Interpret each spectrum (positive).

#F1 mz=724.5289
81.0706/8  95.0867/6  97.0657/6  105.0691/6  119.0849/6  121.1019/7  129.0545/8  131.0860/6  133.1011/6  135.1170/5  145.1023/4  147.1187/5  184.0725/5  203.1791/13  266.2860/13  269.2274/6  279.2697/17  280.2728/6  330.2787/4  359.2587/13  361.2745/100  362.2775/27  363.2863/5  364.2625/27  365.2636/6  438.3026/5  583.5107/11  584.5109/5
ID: Tentative: PE O-36:5 (C41H74NO7P, [M+H]+). Sum composition; the individual chains are not resolved. RT 12.2 min.
Fragment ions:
- 81.0706 = C6H9+
- 95.0867 = C7H11+
- 97.0657 = C6H9O+
- 105.0691 = C8H9+
- 119.0849 = C9H11+
- 121.1019 = C9H13+
- 129.0545 = C6H9O3+
- 131.0860 = C10H11+
- 133.1011 = C10H13+
- 135.1170 = C10H15+
- 203.1791 = C15H23+
- 269.2274 = C20H29+
- 279.2697 = C19H35O+
- 330.2787 = C22H36NO+

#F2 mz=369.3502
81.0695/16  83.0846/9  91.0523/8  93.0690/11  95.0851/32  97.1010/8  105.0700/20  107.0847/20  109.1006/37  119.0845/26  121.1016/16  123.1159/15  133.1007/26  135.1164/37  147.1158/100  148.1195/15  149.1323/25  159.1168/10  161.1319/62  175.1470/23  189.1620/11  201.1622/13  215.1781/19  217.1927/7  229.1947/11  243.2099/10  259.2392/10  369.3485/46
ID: The ion is C27H45+. Estimated probability 1.00. RT 10.6 min.
Fragment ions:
- 81.0695 = C6H9+
- 83.0846 = C6H11+
- 91.0523 = C7H7+
- 93.0690 = C7H9+
- 95.0851 = C7H11+
- 97.1010 = C7H13+
- 105.0700 = C8H9+
- 107.0847 = C8H11+
- 109.1006 = C8H13+
- 119.0845 = C9H11+
- 121.1016 = C9H13+
- 123.1159 = C9H15+
- 133.1007 = C10H13+
- 135.1164 = C10H15+
- 147.1158 = C11H15+
- 149.1323 = C11H17+
- 159.1168 = C12H15+
- 161.1319 = C12H17+
- 175.1470 = C13H19+
- 189.1620 = C14H21+
- 201.1622 = C15H21+
- 215.1781 = C16H23+
- 217.1927 = C16H25+
- 229.1947 = C17H25+
- 243.2099 = C18H27+
- 259.2392 = C19H31+
- 369.3485 = C27H45+ (precursor)

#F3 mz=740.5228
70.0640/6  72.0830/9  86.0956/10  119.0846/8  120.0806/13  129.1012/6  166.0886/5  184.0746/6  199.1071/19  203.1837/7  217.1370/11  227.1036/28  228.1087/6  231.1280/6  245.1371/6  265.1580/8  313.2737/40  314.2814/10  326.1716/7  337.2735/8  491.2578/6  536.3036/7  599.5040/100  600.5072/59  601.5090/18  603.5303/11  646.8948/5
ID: The ion is C41H75NO8P+. Estimated probability 1.00. RT 12.3 min.
Fragment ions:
- 70.0640 = C4H8N+
- 86.0956 = C5H12N+
- 119.0846 = C9H11+
- 120.0806 = C8H10N+
- 184.0746 = C12H10NO+
- 199.1071 = C7H20O4P+
- 245.1371 = C12H21O5+
- 265.1580 = C19H21O+
- 313.2737 = C19H37O3+
- 314.2814 = C22H36N+
- 337.2735 = C21H37O3+
- 599.5040 = C39H67O4+
- 600.5072 = C35H71NO4P+
- 603.5303 = C39H71O4+

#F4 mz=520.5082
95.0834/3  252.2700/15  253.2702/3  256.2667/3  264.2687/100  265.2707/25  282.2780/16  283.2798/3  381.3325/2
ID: Fragments are those of a ceramide. Mass fits Cer 18:1;O2/16:0, C34H67NO3, as [M+H-H2O]+. RT 11.0 min.
Fragment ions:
- 252.2700 = C17H34N+
- 264.2687 = C18H34N+
- 282.2780 = C18H36NO+

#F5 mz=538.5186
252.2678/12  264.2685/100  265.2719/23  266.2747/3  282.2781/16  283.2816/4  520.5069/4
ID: Lipid: Cer 18:1;O2/16:0 (C34H67NO3, [M+H]+). RT 11.0 min.
Fragment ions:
- 252.2678 = C17H34N+
- 264.2685 = C18H34N+
- 282.2781 = C18H36NO+
- 520.5069 = C34H66NO2+ (H2O lost)

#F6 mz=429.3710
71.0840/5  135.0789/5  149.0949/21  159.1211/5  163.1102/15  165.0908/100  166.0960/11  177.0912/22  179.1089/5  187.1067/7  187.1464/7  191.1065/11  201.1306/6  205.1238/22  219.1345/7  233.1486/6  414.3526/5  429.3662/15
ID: The ion is C29H49O2+. Likely class: Prenol lipids. Estimated probability 0.98. RT 10.2 min.
Fragment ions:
- 71.0840 = C5H11+
- 135.0789 = C9H11O+
- 149.0949 = C10H13O+
- 163.1102 = C11H15O+
- 165.0908 = C10H13O2+
- 177.0912 = C11H13O2+
- 187.1464 = C14H19+
- 191.1065 = C12H15O2+
- 219.1345 = C14H19O2+
- 429.3662 = C29H49O2+ (precursor)
Candidates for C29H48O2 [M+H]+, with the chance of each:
- 0.26 Cc1c(C)c2c(c(C)c1O)CCC(C)(C=CCC(C)CCCC(C)CCCC(C)C)O2
- 0.74 not listed

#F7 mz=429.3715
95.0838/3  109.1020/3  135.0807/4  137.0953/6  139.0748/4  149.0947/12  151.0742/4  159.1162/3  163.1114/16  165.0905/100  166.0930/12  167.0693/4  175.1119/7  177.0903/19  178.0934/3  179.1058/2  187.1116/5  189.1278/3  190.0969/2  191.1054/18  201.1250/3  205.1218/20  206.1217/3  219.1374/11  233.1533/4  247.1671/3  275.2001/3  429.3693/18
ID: The ion is C29H49O2+. Likely class: Prenol lipids. Estimated probability 0.99. RT 10.3 min.
Fragment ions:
- 137.0953 = C9H13O+
- 149.0947 = C10H13O+
- 163.1114 = C11H15O+
- 165.0905 = C10H13O2+
- 175.1119 = C12H15O+
- 177.0903 = C11H13O2+
- 187.1116 = C13H15O+
- 191.1054 = C12H15O2+
- 205.1218 = C13H17O2+
- 219.1374 = C14H19O2+
- 233.1533 = C15H21O2+
- 429.3693 = C29H49O2+ (precursor)
Candidates, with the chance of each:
- 0.12 Cc1c(C)c2c(c(C)c1O)C=CC(C)(CCCC(C)CCCC(C)CCCC(C)C)O2 as [M+H]+
- 0.09 Tocopherylquinone, CC1=C(C)C(=O)C(CCC(C)(O)CCCC(C)CCCC(C)CCCC(C)C)=C(C)C1=O as [M+H-H2O]+
- 0.04 Cc1c(C)c2c(c(C)c1O)CCC(C)(CCCC(C)CCCC(C)CCCC(C)(C)O)O2 as [M+H-H2O]+
- 0.03 13-hydroxy-alpha-tocopherol, Cc1c(C)c2c(c(C)c1O)CCC(C)(CCCC(C)CCCC(C)CCCC(C)CO)O2 as [M+H-H2O]+
- 0.72 not listed

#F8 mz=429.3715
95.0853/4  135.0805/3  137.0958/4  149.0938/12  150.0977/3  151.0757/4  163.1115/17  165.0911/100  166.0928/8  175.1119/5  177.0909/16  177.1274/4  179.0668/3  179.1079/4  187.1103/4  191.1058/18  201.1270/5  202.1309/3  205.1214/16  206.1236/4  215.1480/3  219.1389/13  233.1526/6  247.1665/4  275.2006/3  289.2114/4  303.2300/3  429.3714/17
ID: The ion is C29H49O2+. Estimated probability 0.99. RT 10.3 min.
Fragment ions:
- 95.0853 = C7H11+
- 149.0938 = C10H13O+
- 151.0757 = C9H11O2+
- 163.1115 = C11H15O+
- 165.0911 = C10H13O2+
- 175.1119 = C12H15O+
- 177.0909 = C11H13O2+
- 177.1274 = C12H17O+
- 187.1103 = C13H15O+
- 191.1058 = C12H15O2+
- 201.1270 = C14H17O+
- 205.1214 = C13H17O2+
- 219.1389 = C14H19O2+
- 233.1526 = C15H21O2+
- 429.3714 = C29H49O2+ (precursor)
Candidates, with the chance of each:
- 0.12 Cc1c(C)c2c(c(C)c1O)C=CC(C)(CCCC(C)CCCC(C)CCCC(C)C)O2 as [M+H]+
- 0.09 Tocopherylquinone, CC1=C(C)C(=O)C(CCC(C)(O)CCCC(C)CCCC(C)CCCC(C)C)=C(C)C1=O as [M+H-H2O]+
- 0.04 Cc1c(C)c2c(c(C)c1O)CCC(C)(CCCC(C)CCCC(C)CCCC(C)(C)O)O2 as [M+H-H2O]+
- 0.03 13-hydroxy-alpha-tocopherol, Cc1c(C)c2c(c(C)c1O)CCC(C)(CCCC(C)CCCC(C)CCCC(C)CO)O2 as [M+H-H2O]+
- 0.72 not listed

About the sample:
Source given for the study: food metagenome
Acquired on: maXis
Preparation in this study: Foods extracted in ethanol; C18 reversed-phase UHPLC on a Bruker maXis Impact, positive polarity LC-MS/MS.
Dose: 1x dilution
Method: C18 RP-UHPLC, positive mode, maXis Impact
Extract: ethanol
Material: food
Project: FOOD Project - Plate 1
Keywords: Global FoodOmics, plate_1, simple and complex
